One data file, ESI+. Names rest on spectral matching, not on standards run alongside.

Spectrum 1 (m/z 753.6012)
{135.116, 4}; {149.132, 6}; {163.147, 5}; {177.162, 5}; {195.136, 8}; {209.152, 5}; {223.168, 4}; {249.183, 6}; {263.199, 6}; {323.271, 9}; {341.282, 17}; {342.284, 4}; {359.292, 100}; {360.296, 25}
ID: The ion is C48H81O6+. Likely class: Steroids and steroid derivatives. (p = 1.00). RT = 7.3 min.
Peak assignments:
359.292 C24H39O2+
341.282 C24H37O+
323.271 C24H35+
263.199 C17H27O2+
249.183 C16H25O2+
223.168 C14H23O2+
209.152 C13H21O2+
195.136 C12H19O2+
177.162 C13H21+
163.147 C12H19+
149.132 C11H17+
135.116 C10H15+

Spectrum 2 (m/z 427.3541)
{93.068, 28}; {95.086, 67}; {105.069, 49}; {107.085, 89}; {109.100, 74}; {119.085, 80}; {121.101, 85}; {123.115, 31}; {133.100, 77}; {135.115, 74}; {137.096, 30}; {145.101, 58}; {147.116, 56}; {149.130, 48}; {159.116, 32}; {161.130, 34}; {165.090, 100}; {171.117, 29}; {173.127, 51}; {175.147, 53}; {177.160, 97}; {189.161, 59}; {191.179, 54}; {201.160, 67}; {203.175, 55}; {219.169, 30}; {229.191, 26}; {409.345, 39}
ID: The ion is C29H47O2+. (p = 1.00). RT = 7.6 min.
Peak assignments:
409.345 C29H45O+ (H2O lost)
229.191 C17H25+ (C12H22O2 lost)
201.160 C15H21+
191.179 C14H23+
189.161 C14H21+
175.147 C13H19+
171.117 C13H15+
165.090 C10H13O2+
161.130 C12H17+
159.116 C12H15+
149.130 C11H17+
147.116 C11H15+
145.101 C11H13+
137.096 C9H13O+
135.115 C10H15+
133.100 C10H13+
123.115 C9H15+
121.101 C9H13+
119.085 C9H11+
109.100 C8H13+
107.085 C8H11+
105.069 C8H9+
95.086 C7H11+
93.068 C7H9+

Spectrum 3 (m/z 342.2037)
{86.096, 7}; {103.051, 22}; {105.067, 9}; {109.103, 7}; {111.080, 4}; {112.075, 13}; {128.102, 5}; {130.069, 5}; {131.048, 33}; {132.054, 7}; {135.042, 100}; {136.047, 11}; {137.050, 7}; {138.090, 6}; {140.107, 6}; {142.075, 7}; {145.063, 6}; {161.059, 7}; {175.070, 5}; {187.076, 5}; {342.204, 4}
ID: The ion is C21H28NO3+. (p = 1.00). RT = 7.0 min.
Peak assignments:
342.204 C21H28NO3+ (precursor)
187.076 C12H11O2+ (C9H17NO lost)
161.059 C10H9O2+ (C11H19NO lost)
145.063 C10H9O+ (C11H19NO2 lost)
140.107 C8H14NO+
138.090 C8H12NO+
135.042 C8H7O2+
131.048 C9H7O+
112.075 C6H10NO+
111.080 C7H11O+
86.096 C5H12N+

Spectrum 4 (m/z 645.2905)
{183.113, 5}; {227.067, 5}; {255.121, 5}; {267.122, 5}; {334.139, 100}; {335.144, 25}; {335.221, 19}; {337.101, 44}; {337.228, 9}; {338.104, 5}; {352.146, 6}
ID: The ion is C38H42N2NaO6+. This ion alone may not settle the call. (p = 0.97). RT = 6.4 min.
Peak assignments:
352.146 C19H23NNaO4+
335.221 C20H31O4+
267.122 C14H19O5+

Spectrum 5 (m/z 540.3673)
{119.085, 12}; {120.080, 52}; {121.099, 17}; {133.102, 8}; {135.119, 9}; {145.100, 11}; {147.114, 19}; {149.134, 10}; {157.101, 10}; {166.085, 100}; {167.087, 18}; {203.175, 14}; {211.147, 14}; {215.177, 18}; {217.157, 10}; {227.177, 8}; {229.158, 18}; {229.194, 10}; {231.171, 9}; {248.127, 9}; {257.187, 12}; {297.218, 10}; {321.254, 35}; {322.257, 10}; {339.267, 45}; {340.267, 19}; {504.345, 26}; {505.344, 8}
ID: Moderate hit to Phe-DCA, CC(CCC(=O)NC(Cc1ccccc1)C(=O)O)C1CCC2C3CCC4CC(O)CCC4(C)C3CC(O)C12C; C33H49NO5 as [M+H]+. The formula is firmer than the structure. Alternative with the same formula: Phenylalanine conjugated chenodeoxycholic acid (CC(CCC(=O)NC(Cc1ccccc1)C(=O)O)C1CCC2C3C(O)CC4CC(O)CCC4(C)C3CCC12C). RT = 6.6 min.
Peak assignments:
504.345 C33H46NO3+ (2 H2O lost)
339.267 C24H35O+
257.187 C18H25O+
248.127 C14H18NO3+
231.171 C16H23O+
229.194 C17H25+
229.158 C16H21O+
227.177 C17H23+
215.177 C16H23+
211.147 C16H19+
166.085 C9H12NO2+
147.114 C11H15+
145.100 C11H13+
121.099 C9H13+
120.080 C8H10N+
119.085 C9H11+

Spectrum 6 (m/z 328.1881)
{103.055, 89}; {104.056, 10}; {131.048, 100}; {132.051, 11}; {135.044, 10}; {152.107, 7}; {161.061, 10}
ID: The ion is C20H26NO3+. Likely class: Benzodioxoles. (p = 1.00). RT = 6.6 min.
Peak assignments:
152.107 C9H14NO+ (C11H12O2 lost)
135.044 C8H7O2+ (C12H19NO lost)
131.048 C9H7O+ (C11H19NO2 lost)
103.055 C8H7+

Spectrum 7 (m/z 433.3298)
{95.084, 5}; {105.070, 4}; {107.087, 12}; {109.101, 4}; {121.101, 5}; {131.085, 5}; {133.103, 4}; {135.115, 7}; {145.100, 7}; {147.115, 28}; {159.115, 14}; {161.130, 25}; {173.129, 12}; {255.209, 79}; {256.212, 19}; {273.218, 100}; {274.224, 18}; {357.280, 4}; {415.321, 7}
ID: The ion is C27H45O4+. (p = 1.00). RT = 7.2 min.
Peak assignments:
415.321 C27H43O3+ (H2O lost)
357.280 C24H37O2+ (C3H8O2 lost)
273.218 C19H29O+ (C8H16O3 lost)
255.209 C19H27+ (C8H18O4 lost)
173.129 C13H17+
161.130 C12H17+
159.115 C12H15+
147.115 C11H15+
145.100 C11H13+
135.115 C10H15+
131.085 C10H11+
121.101 C9H13+
109.101 C8H13+
107.087 C8H11+
105.070 C8H9+
95.084 C7H11+

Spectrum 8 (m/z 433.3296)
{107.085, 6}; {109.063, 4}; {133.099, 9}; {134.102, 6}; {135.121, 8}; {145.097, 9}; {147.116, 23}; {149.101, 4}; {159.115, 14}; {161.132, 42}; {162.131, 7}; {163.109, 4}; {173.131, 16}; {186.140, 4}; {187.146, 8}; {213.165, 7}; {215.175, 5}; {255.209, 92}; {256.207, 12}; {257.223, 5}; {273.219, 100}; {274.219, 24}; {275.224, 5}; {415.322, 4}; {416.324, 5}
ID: C27H45O4+; most likely C27H44O4 as [M+H]+. No structure assigned. (p = 0.95). RT = 7.2 min.
Peak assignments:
415.322 C27H43O3+ (H2O lost)
273.219 C19H29O+ (C8H16O3 lost)
257.223 C19H29+ (C8H16O4 lost)
255.209 C19H27+ (C8H18O4 lost)
187.146 C14H19+
173.131 C13H17+
163.109 C11H15O+
161.132 C12H17+
159.115 C12H15+
147.116 C11H15+
133.099 C10H13+
109.063 C7H9O+
107.085 C8H11+

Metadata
Listed for the study as a whole: Homo sapiens, Bacteria
Acquired on: Orbitrap Fusion
Preparation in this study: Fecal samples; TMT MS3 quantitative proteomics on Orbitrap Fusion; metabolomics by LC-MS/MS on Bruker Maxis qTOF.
Data set: UC Severity Multiomics MSV000082094
MassIVE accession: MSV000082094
